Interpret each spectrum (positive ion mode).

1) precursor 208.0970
120.081 <100.0>[C8H10N+ phenylalanine immonium] 166.086 <25.8>[C9H12NO2+ (loss of C2H2O)] 162.091 <12.1>[C10H12NO+ (loss of CH2O2)] 136.076 <4.4> 84.960 <2.7> 190.122 <2.6> 135.068 <2.5>
Call: C11H13NO3, seen as [M+H]+. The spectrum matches N-acetylphenylalanine, CC(=O)NC(Cc1ccccc1)C(=O)O (MSI level 2). Class: Organic acids and derivatives > Carboxylic acids and derivatives. RT 55.2 min.

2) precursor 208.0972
120.081 <100.0>[C8H10N+ phenylalanine immonium] 166.086 <28.9>[C9H12NO2+ (loss of C2H2O)] 162.091 <12.4>[C10H12NO+ (loss of CH2O2)] 136.076 <5.3> 190.122 <2.8> 84.960 <2.8> 208.097 <2.1>[C11H14NO3+ precursor] 148.076 <2.0>
Call: Level 2: N-acetylphenylalanine | C11H13NO3 | [M+H]+ | CC(=O)NC(Cc1ccccc1)C(=O)O. Compound class: Organic acids and derivatives / Carboxylic acids and derivatives. RT 55.2 min.

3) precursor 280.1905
234.184 <100.0>[C15H24NO+ (loss of CH2O2)] 262.179 <20.2>[C16H24NO2+ (loss of H2O)] 280.189 <10.2>[C16H26NO3+ precursor] 164.106 <9.8>[C10H14NO+] 110.060 <7.0>[C6H8NO+] 150.091 <6.6>[C9H12NO+] 206.191 <6.3>[C14H24N+ (loss of C2H2O3)] 262.217 <6.1> 178.121 <5.8>[C11H16NO+] 140.033 <5.2>[C6H6NO3+] 217.229 <4.6> 77.043 <4.6> 165.813 <4.4>
Call: C16H26NO3+; most likely C16H25NO3 as [M+H]+. No structure assigned. Confidence 0.76. RT 55.2 min.

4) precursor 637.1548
559.122 <100.0>[C30H23O11+ (loss of C2H6O3)] 513.118 <74.6>[C29H21O9+] 577.132 <71.8>[C30H25O12+ (loss of C2H4O2)] 575.114 <53.7>[C30H23O12+ (loss of C2H6O2)] 515.095 <48.8>[C28H19O10+] 593.125 <48.4>[C30H25O13+ (loss of C2H4O)] 619.140 <37.3>[C32H27O13+ (loss of H2O)] 517.112 <37.2>[C28H21O10+] 471.107 <37.1>[C27H19O8+] 541.112 <35.0>[C30H21O10+ (loss of C2H8O4)] 499.101 <34.4>[C28H19O9+] 487.099 <28.2>[C27H19O9+] 533.108 <28.2>[C28H21O11+] 473.082 <26.6> 187.038 <25.0>[C11H7O3+] 573.138 <24.2>[C31H25O11+ (loss of CH2O2 + H2O)] 531.129 <23.0>[C29H23O10+] 495.102 <22.1> 523.101 <21.6>[C30H19O9+] 555.126 <19.2>[C31H23O10+ (loss of CH6O4)] 455.073 <17.9>[C26H15O8+] 457.090 <17.0>[C26H17O8+] 547.120 <16.9>[C29H23O11+ (loss of C3H6O3)] 453.097 <16.7>[C27H17O7+] 497.082 <16.1> 557.110 <14.4>[C30H21O11+ (loss of C2H8O3)] 511.103 <14.3>[C29H19O9+] 445.090 <13.9>[C25H17O8+]
Call: C32H29O14+; most likely C32H28O14 as [M+H]+. No structure assigned. Confidence 0.99. RT 55.3 min.

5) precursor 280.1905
234.184 <100.0>[C15H24NO+ (loss of CH2O2)] 262.178 <17.7>[C16H24NO2+ (loss of H2O)] 164.106 <14.6>[C10H14NO+] 178.121 <11.2>[C11H16NO+] 227.982 <7.4> 110.060 <7.1>[C6H8NO+]
Call: C16H26NO3+; most likely C16H25NO3 as [M+H]+. No structure assigned. Confidence 0.77. RT 55.3 min.

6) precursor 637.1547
559.122 <100.0>[C30H23O11+ (loss of C2H6O3)] 513.117 <87.7>[C29H21O9+] 577.130 <84.4>[C30H25O12+ (loss of C2H4O2)] 575.115 <65.1>[C30H23O12+ (loss of C2H6O2)] 593.125 <57.7>[C30H25O13+ (loss of C2H4O)] 619.142 <55.3>[C32H27O13+ (loss of H2O)] 499.100 <45.8>[C28H19O9+] 515.094 <45.5>[C28H19O10+] 517.111 <44.3>[C28H21O10+] 187.038 <44.1>[C11H7O3+] 471.107 <38.0>[C27H19O8+] 487.102 <37.9>[C27H19O9+] 541.111 <36.9>[C30H21O10+ (loss of C2H8O4)] 533.107 <34.7>[C28H21O11+] 529.111 <32.2>[C29H21O10+] 555.124 <30.3>[C31H23O10+ (loss of CH6O4)] 557.102 <28.2> 531.129 <28.1>[C29H23O10+] 495.107 <23.8>[C29H19O8+] 497.086 <22.9> 473.088 <21.3>[C26H17O9+] 489.116 <21.2>[C27H21O9+] 453.096 <19.9>[C27H17O7+] 573.138 <19.0>[C31H25O11+ (loss of CH2O2 + H2O)] 455.074 <17.9>[C26H15O8+] 485.124 <16.5> 601.133 <15.7>[C32H25O12+ (loss of 2 H2O)] 547.124 <15.1>[C29H23O11+ (loss of C3H6O3)]
Call: C32H29O14+; most likely C32H28O14 as [M+H]+. No structure assigned. Confidence 0.99. RT 55.3 min.

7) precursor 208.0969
120.081 <100.0>[C8H10N+ phenylalanine immonium] 166.086 <27.4>[C9H12NO2+ (loss of C2H2O)] 162.091 <12.6>[C10H12NO+ (loss of CH2O2)] 136.075 <5.8> 148.075 <2.9> 149.060 <2.5>[C9H9O2+ (piece *C(Cc1ccccc1)C(=O)O)] 190.122 <2.2>
Call: [M+H]+ of N-acetylphenylalanine (C11H13NO3); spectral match. CC(=O)NC(Cc1ccccc1)C(=O)O Isomers are not excluded. (Organic acids and derivatives > Carboxylic acids and derivatives). RT 55.3 min.

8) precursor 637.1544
559.121 <100.0>[C30H23O11+ (loss of C2H6O3)] 513.117 <80.4>[C29H21O9+] 577.130 <73.5>[C30H25O12+ (loss of C2H4O2)] 575.119 <61.3>[C30H23O12+ (loss of C2H6O2)] 471.107 <48.6>[C27H19O8+] 515.095 <47.9>[C28H19O10+] 593.127 <46.5>[C30H25O13+ (loss of C2H4O)] 499.101 <46.4>[C28H19O9+] 619.143 <46.4>[C32H27O13+ (loss of H2O)] 517.111 <39.9>[C28H21O10+] 487.101 <32.8>[C27H19O9+] 541.110 <32.3>[C30H21O10+ (loss of C2H8O4)] 533.106 <31.9>[C28H21O11+] 531.126 <30.6>[C29H23O10+] 187.038 <29.2>[C11H7O3+] 495.109 <26.0> 555.126 <25.2>[C31H23O10+ (loss of CH6O4)] 573.136 <23.6>[C31H25O11+ (loss of CH2O2 + H2O)] 529.109 <21.8>[C29H21O10+] 557.107 <21.4>[C30H21O11+ (loss of C2H8O3)] 601.130 <19.1>[C32H25O12+ (loss of 2 H2O)] 473.087 <18.9>[C26H17O9+] 489.114 <18.2>[C27H21O9+] 497.083 <17.8> 547.119 <17.4>[C29H23O11+ (loss of C3H6O3)] 523.101 <16.3>[C30H19O9+] 469.090 <15.6>[C27H17O8+] 485.121 <15.1>[C28H21O8+]
Call: C32H29O14+; most likely C32H28O14 as [M+H]+. No structure assigned. Confidence 0.99. RT 55.4 min.

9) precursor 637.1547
559.121 <100.0>[C30H23O11+ (loss of C2H6O3)] 513.116 <70.3>[C29H21O9+] 577.132 <69.9>[C30H25O12+ (loss of C2H4O2)] 593.127 <56.5>[C30H25O13+ (loss of C2H4O)] 575.116 <54.2>[C30H23O12+ (loss of C2H6O2)] 515.095 <48.0>[C28H19O10+] 541.110 <45.1>[C30H21O10+ (loss of C2H8O4)] 517.112 <44.0>[C28H21O10+] 471.106 <41.6>[C27H19O8+] 619.140 <40.0>[C32H27O13+ (loss of H2O)] 187.039 <35.8>[C11H7O3+] 499.100 <32.4>[C28H19O9+] 487.097 <32.3> 495.107 <26.0>[C29H19O8+] 533.105 <23.3>[C28H21O11+] 555.125 <21.6>[C31H23O10+ (loss of CH6O4)] 573.137 <21.4>[C31H25O11+ (loss of CH2O2 + H2O)] 531.128 <21.1>[C29H23O10+] 529.112 <20.2>[C29H21O10+] 457.091 <19.3>[C26H17O8+] 523.101 <19.2>[C30H19O9+] 473.083 <18.2>[C26H17O9+] 557.106 <17.7>[C30H21O11+ (loss of C2H8O3)] 469.091 <17.6>[C27H17O8+] 547.119 <17.2>[C29H23O11+ (loss of C3H6O3)] 497.086 <16.8> 511.098 <16.7>[C29H19O9+] 489.116 <15.6>[C27H21O9+]
Call: C32H29O14+; most likely C32H28O14 as [M+H]+. No structure assigned. Confidence 0.99. RT 55.4 min.

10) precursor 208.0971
120.081 <100.0>[C8H10N+ phenylalanine immonium] 166.086 <26.6>[C9H12NO2+ (loss of C2H2O)] 162.090 <11.1>[C10H12NO+ (loss of CH2O2)] 136.075 <3.3> 190.121 <2.3> 149.060 <2.2>[C9H9O2+ (piece *C(Cc1ccccc1)C(=O)O)] 148.075 <2.2> 91.877 <2.2> 84.960 <2.2>
Call: [M+H]+, C11H13NO3, CC(=O)NC(Cc1ccccc1)C(=O)O, N-acetylphenylalanine [level 2]. Compound class: Organic acids and derivatives / Carboxylic acids and derivatives. RT 55.4 min.

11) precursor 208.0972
120.081 <100.0>[C8H10N+ phenylalanine immonium] 166.086 <27.1>[C9H12NO2+ (loss of C2H2O)] 162.091 <12.6>[C10H12NO+ (loss of CH2O2)] 136.075 <3.6> 190.122 <3.4> 148.075 <2.7> 84.960 <2.2> 164.106 <2.0>
Call: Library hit: N-acetylphenylalanine; C11H13NO3; [M+H]+; CC(=O)NC(Cc1ccccc1)C(=O)O. Class: Carboxylic acids and derivatives. RT 55.4 min.

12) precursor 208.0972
120.081 <100.0>[C8H10N+ phenylalanine immonium] 166.086 <33.8>[C9H12NO2+ (loss of C2H2O)] 162.091 <13.9>[C10H12NO+ (loss of CH2O2)] 136.075 <4.9> 190.122 <3.8> 84.960 <2.6> 149.059 <2.2>[C9H9O2+ (piece *C(Cc1ccccc1)C(=O)O)]
Call: C11H13NO3, seen as [M+H]+. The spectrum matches N-acetylphenylalanine, c1(CC(NC(C)=O)C(=O)O)ccccc1 (MSI level 2). Class: Organic acids and derivatives / Carboxylic acids and derivatives. RT 55.5 min.

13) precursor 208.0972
120.081 <100.0>[C8H10N+ phenylalanine immonium] 166.086 <31.6>[C9H12NO2+ (loss of C2H2O)] 162.091 <15.1>[C10H12NO+ (loss of CH2O2)] 136.075 <5.2> 84.960 <3.4> 190.122 <2.3> 149.060 <2.1>[C9H9O2+ (piece *C(Cc1ccccc1)C(=O)O)]
Call: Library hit: N-acetylphenylalanine; C11H13NO3; [M+H]+; C(=O)(O)C(Cc1ccccc1)NC(C)=O. Regioisomers cannot be ruled out by MS2. Belongs to Organic acids and derivatives / Carboxylic acids and derivatives. RT 55.5 min.

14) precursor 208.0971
120.081 <100.0>[C8H10N+ phenylalanine immonium] 166.086 <26.5>[C9H12NO2+ (loss of C2H2O)] 162.091 <10.5>[C10H12NO+ (loss of CH2O2)] 136.075 <5.1> 84.960 <2.7> 190.122 <2.6> 148.075 <2.1>
Call: [M+H]+ of N-acetylphenylalanine (C11H13NO3); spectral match. CC(=O)NC(Cc1ccccc1)C(=O)O Regioisomers cannot be ruled out by MS2. Class: Carboxylic acids and derivatives. RT 55.5 min.

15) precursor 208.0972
120.081 <100.0>[C8H10N+ phenylalanine immonium] 166.086 <27.0>[C9H12NO2+ (loss of C2H2O)] 162.091 <12.5>[C10H12NO+ (loss of CH2O2)] 136.075 <4.6> 84.960 <3.2> 149.059 <2.2>[C9H9O2+ (piece *C(Cc1ccccc1)C(=O)O)]
Call: [M+H]+, C11H13NO3, CC(=O)NC(Cc1ccccc1)C(=O)O, N-acetylphenylalanine [level 2] Stereochemistry is not determined. Class: Organic acids and derivatives > Carboxylic acids and derivatives. RT 55.6 min.

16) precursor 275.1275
191.106 <100.0>[C12H15O2+ (loss of C4H4O2)] 275.127 <85.2>[C16H19O4+ precursor] 95.086 <17.6>[C7H11+] 133.064 <8.3>[C9H9O+] 145.064 <8.1>[C10H9O+] 111.008 <7.7>[C5H3O3+] 249.306 <7.3> 139.963 <7.0> 173.095 <6.9>[C12H13O+] 122.043 <6.7> 68.998 <5.0>[C3HO2+]
Call: C16H19O4+; most likely C16H18O4 as [M+H]+. No structure assigned. Confidence 0.97. RT 55.7 min.

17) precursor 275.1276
275.126 <100.0>[C16H19O4+ precursor] 191.106 <91.7>[C12H15O2+ (loss of C4H4O2)] 95.086 <18.9>[C7H11+] 111.008 <12.4>[C5H3O3+] 173.095 <12.0>[C12H13O+] 91.878 <9.1> 68.998 <7.5>[C3HO2+] 133.064 <7.3>[C9H9O+] 102.890 <6.6> 72.104 <6.2> 52.078 <5.4>
Call: C16H19O4+; most likely C16H18O4 as [M+H]+. No structure assigned. Confidence 0.96. RT 55.7 min.

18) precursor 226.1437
226.143 <100.0>[C12H20NO3+ precursor] 208.133 <50.7>[C12H18NO2+ (loss of H2O)] 138.091 <18.9>[C8H12NO+ (loss of C4H8O2)] 185.128 <7.2> 108.925 <7.0> 126.039 <5.9>
Call: C12H20NO3+; most likely C12H19NO3 as [M+H]+. No structure assigned. Confidence 0.90. RT 55.7 min.
Candidates for C12H19NO3 [M+H]+, with the chance of each: CC12CCC(C(=O)N(CCO)C1=O)C2(C)C, p=10%; none of these, p=90%

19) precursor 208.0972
120.081 <100.0>[C8H10N+ phenylalanine immonium] 166.086 <30.6>[C9H12NO2+ (loss of C2H2O)] 162.091 <13.3>[C10H12NO+ (loss of CH2O2)] 136.075 <4.9> 190.123 <3.1> 84.960 <2.9> 149.059 <2.8>[C9H9O2+ (piece *C(Cc1ccccc1)C(=O)O)]
Call: Neutral formula C11H13NO3 ([M+H]+); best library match N-acetylphenylalanine, SMILES CC(=O)NC(Cc1ccccc1)C(=O)O. A positional isomer or stereoisomer could give the same spectrum. (Carboxylic acids and derivatives). RT 55.7 min.

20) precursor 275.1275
275.127 <100.0>[C16H19O4+ precursor] 191.106 <82.6>[C12H15O2+ (loss of C4H4O2)] 133.064 <13.0>[C9H9O+] 107.049 <8.0>[C7H7O+] 173.095 <7.8>[C12H13O+] 68.998 <7.6>[C3HO2+] 111.008 <7.3>[C5H3O3+] 145.064 <7.2>[C10H9O+] 95.086 <6.0>[C7H11+] 91.878 <6.0>
Call: C16H19O4+; most likely C16H18O4 as [M+H]+. No structure assigned. Confidence 0.98. RT 55.7 min.

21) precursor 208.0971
120.081 <100.0>[C8H10N+ phenylalanine immonium] 166.086 <27.3>[C9H12NO2+ (loss of C2H2O)] 162.091 <13.5>[C10H12NO+ (loss of CH2O2)] 136.075 <2.9> 190.122 <2.4> 149.059 <2.1>[C9H9O2+ (piece *C(Cc1ccccc1)C(=O)O)]
Call: Putatively N-acetylphenylalanine (C11H13NO3, [M+H]+): CC(=O)NC(Cc1ccccc1)C(=O)O. Class: Organic acids and derivatives > Carboxylic acids and derivatives. RT 55.7 min.

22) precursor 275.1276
191.106 <100.0>[C12H15O2+ (loss of C4H4O2)] 275.126 <94.3>[C16H19O4+ precursor] 133.064 <9.0>[C9H9O+] 111.008 <8.3>[C5H3O3+] 173.095 <7.0>[C12H13O+] 145.064 <6.0>[C10H9O+] 89.949 <5.9> 68.998 <5.4>[C3HO2+] 53.017 <4.3>
Call: C16H19O4+; most likely C16H18O4 as [M+H]+. No structure assigned. Confidence 0.98. RT 55.7 min.

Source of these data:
Organism: Streptomyces coelicolor
Mass spectrometer: Diones UltiMate 3000
Preparation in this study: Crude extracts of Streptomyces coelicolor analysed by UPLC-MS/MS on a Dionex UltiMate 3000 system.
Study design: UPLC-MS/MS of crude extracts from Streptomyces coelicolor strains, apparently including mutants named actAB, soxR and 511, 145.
Dataset: Streptomyces data August 2019
Tags: Streptomyces
